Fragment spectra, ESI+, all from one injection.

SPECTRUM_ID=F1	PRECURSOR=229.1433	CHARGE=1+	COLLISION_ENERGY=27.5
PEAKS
55.0551:78 C4H7+
57.0344:177 C3H5O+
59.0500:50 C3H7O+
67.0551:1000 C5H7+
71.0500:49 C4H7O+
81.0706:133 C6H9+
83.0863:60 C6H11+
91.0547:59 C7H7+
95.0862:44 C7H11+
109.1016:848 C8H13+
119.0858:64 C9H11+
155.1069:54 C9H15O2+ loss of C3H6O2
173.1174:246 C9H17O3+ loss of C3H4O
229.1433:270 C12H21O4+ precursor
END
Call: C12H21O4+; most likely C12H20O4 as [M+H]+. No structure assigned. (p = 0.96).

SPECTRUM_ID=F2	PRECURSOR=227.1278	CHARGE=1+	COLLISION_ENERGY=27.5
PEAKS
55.0551:216 C4H7+
67.0550:244 C5H7+
79.0549:379 C6H7+
81.0706:243 C6H9+
83.0862:144 C6H11+
93.0705:459 C7H9+
95.0861:576 C7H11+
107.0860:366 C8H11+
121.1015:186 C9H13+
135.1169:666 C10H15+ loss of C2H4O4
145.1012:304 C11H13+ loss of CH6O4
163.1118:814 C11H15O+ loss of CH2O2 + H2O
181.1222:195 C11H17O2+ loss of CH2O2
227.1276:1000 C12H19O4+ precursor
END
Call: C12H19O4+; most likely C12H18O4 as [M+H]+. No structure assigned. (p = 0.91).

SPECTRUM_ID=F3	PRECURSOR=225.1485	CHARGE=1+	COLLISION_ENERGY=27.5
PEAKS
69.0343:268 C4H5O+
69.0707:809 C5H9+
81.0706:296 C6H9+
95.0861:227 C7H11+
97.0653:414 C6H9O+
107.0860:227 C8H11+
111.0808:1000 C7H11O+
115.0757:284 C6H11O2+
121.1014:185 C9H13+
123.0807:195 C8H11O+
123.1170:218 C9H15+
147.1170:219 C11H15+ loss of C2H6O3
165.1275:659 C11H17O+ loss of C2H4O2
225.1485:699 C13H21O3+ precursor
END
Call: C13H21O3+; most likely C13H20O3 as [M+H]+. No structure assigned. (p = 0.97).

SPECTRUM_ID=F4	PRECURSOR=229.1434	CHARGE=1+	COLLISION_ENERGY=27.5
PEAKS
67.0550:953 C5H7+
79.0549:643 C6H7+
81.0706:900 C6H9+
83.0498:413 C5H7O+
91.0548:1000 C7H7+
93.0704:467 C7H9+
95.0497:920 C6H7O+
95.0860:400 C7H11+
105.0703:574 C8H9+
107.0859:455 C8H11+
131.0857:405 C10H11+ loss of C2H10O4
133.1013:587 C10H13+ loss of C2H8O4
147.1169:383 C11H15+ loss of CH6O4
193.1224:420 C12H17O2+ loss of 2 H2O
END
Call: C12H21O4+; most likely C12H20O4 as [M+H]+. No structure assigned. (p = 0.95).

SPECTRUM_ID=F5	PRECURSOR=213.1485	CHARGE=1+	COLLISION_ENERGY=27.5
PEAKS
55.0551:207 C4H7+
67.0551:737 C5H7+
69.0707:228 C5H9+
79.0549:406 C6H7+
81.0706:1000 C6H9+
83.0862:188 C6H11+
91.0549:242 C7H7+
93.0705:561 C7H9+
95.0862:244 C7H11+
107.0860:341 C8H11+
117.0699:170 C9H9+ loss of C3H12O3
121.1014:151 C9H13+ loss of C3H8O3
149.1325:344 C11H17+ loss of CH2O2 + H2O
159.1168:171 C12H15+ loss of 3 H2O
END
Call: The ion is C12H21O3+. (p = 1.00).
Candidates for C12H22O4 [M+H-H2O]+, with the chance of each: Dodecanedioic acid, O=C(O)CCCCCCCCCCC(=O)O (0.13); other (0.87)

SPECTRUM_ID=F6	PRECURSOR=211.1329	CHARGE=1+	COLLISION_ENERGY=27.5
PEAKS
67.0551:133 C5H7+
69.0707:119 C5H9+
75.0449:124 C3H7O2+
81.0706:299 C6H9+
85.0654:111 C5H9O+
95.0497:780 C6H7O+
95.0861:290 C7H11+
109.1016:200 C8H13+
123.1171:1000 C9H15+ loss of C3H4O3
133.1013:90 C10H13+ loss of C2H6O3
137.0962:317 C9H13O+ loss of C3H6O2
139.0754:145 C8H11O2+ loss of C4H8O
151.1119:142 C10H15O+ loss of C2H4O2
179.1068:496 C11H15O2+ loss of CH4O
END
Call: The ion is C12H19O3+. (p = 1.00).

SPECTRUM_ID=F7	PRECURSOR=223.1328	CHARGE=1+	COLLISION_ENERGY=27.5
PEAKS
53.0395:484 C4H5+
67.0550:667 C5H7+
79.0550:404 C6H7+
81.0342:1000 C5H5O+
81.0706:700 C6H9+
91.0547:299 C7H7+
93.0705:506 C7H9+
95.0497:405 C6H7O+
95.0861:449 C7H11+
107.0497:261 C7H7O+
123.0807:267 C8H11O+
149.0235:271
159.1171:240 C12H15+ loss of CH2O2 + H2O
223.1329:342 C13H19O3+ precursor
END
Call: The ion is C13H19O3+. (p = 1.00).

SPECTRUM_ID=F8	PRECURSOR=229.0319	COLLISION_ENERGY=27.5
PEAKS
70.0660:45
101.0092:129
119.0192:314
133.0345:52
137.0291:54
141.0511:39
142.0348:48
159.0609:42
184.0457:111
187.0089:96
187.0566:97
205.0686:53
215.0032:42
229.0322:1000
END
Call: No annotation.

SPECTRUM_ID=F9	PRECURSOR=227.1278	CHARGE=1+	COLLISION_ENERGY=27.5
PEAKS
55.0187:321 C3H3O+
69.0707:168 C5H9+
79.0549:134 C6H7+
81.0705:134 C6H9+
85.0654:154 C5H9O+
93.0705:156 C7H9+
95.0861:213 C7H11+
97.0654:175 C6H9O+
105.0702:152 C8H9+
107.0859:321 C8H11+
123.0807:134 C8H11O+
151.0755:136 C9H11O2+ loss of C3H8O2
163.1117:252 C11H15O+ loss of CH2O2 + H2O
169.0861:1000 C9H13O3+ loss of C3H6O
END
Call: C12H19O4+; most likely C12H18O4 as [M+H]+. No structure assigned. (p = 0.91).

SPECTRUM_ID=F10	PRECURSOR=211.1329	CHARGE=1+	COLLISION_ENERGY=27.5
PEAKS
55.0551:430 C4H7+
67.0550:880 C5H7+
79.0549:674 C6H7+
81.0706:970 C6H9+
91.0548:836 C7H7+
93.0704:512 C7H9+
95.0497:1000 C6H7O+
95.0861:714 C7H11+
105.0703:630 C8H9+
107.0859:451 C8H11+
119.0858:416 C9H11+ loss of C3H8O3
133.1013:519 C10H13+ loss of C2H6O3
135.0805:344 C9H11O+ loss of C3H8O2
147.1169:368 C11H15+ loss of CH2O2 + H2O
END
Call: The ion is C12H19O3+. (p = 1.00).

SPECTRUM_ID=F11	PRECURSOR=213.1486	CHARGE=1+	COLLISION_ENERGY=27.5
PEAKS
55.0551:230 C4H7+
67.0551:713 C5H7+
69.0708:296 C5H9+
79.0549:426 C6H7+
81.0706:1000 C6H9+
91.0548:259 C7H7+
93.0705:665 C7H9+
95.0861:238 C7H11+
105.0703:356 C8H9+
107.0860:320 C8H11+
119.0858:264 C9H11+ loss of C3H10O3
121.1015:255 C9H13+ loss of C3H8O3
149.1327:357 C11H17+ loss of CH2O2 + H2O
157.1012:308
END
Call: The ion is C12H21O3+. (p = 1.00).
Candidates for C12H22O4 [M+H-H2O]+, with the chance of each: Dodecanedioic acid, O=C(O)CCCCCCCCCCC(=O)O (0.13); other (0.87)

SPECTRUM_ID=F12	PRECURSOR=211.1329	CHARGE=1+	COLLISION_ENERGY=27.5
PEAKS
55.0551:436 C4H7+
67.0550:306 C5H7+
79.0549:320 C6H7+
81.0342:1000 C5H5O+
81.0706:359 C6H9+
83.0498:522 C5H7O+
83.0862:325 C6H11+
91.0548:316 C7H7+
93.0704:188 C7H9+
95.0497:353 C6H7O+
105.0704:240 C8H9+
119.0858:205 C9H11+ loss of C3H8O3
175.1120:174 C12H15O+ loss of 2 H2O
193.1225:361 C12H17O2+ loss of H2O
END
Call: The ion is C12H19O3+. (p = 1.00).
Candidates for C12H18O3 [M+H]+, with the chance of each: 2-furan-octanoic acid, O=C(O)CCCCCCCc1ccco1 (0.47); other (0.53)

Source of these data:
Organism listed for the study: Raphanus sativus
Mass spectrometer: Q Exactive
Data set: Reference metabolome of Raphanus sativus, several tissues, redundant spectra removed
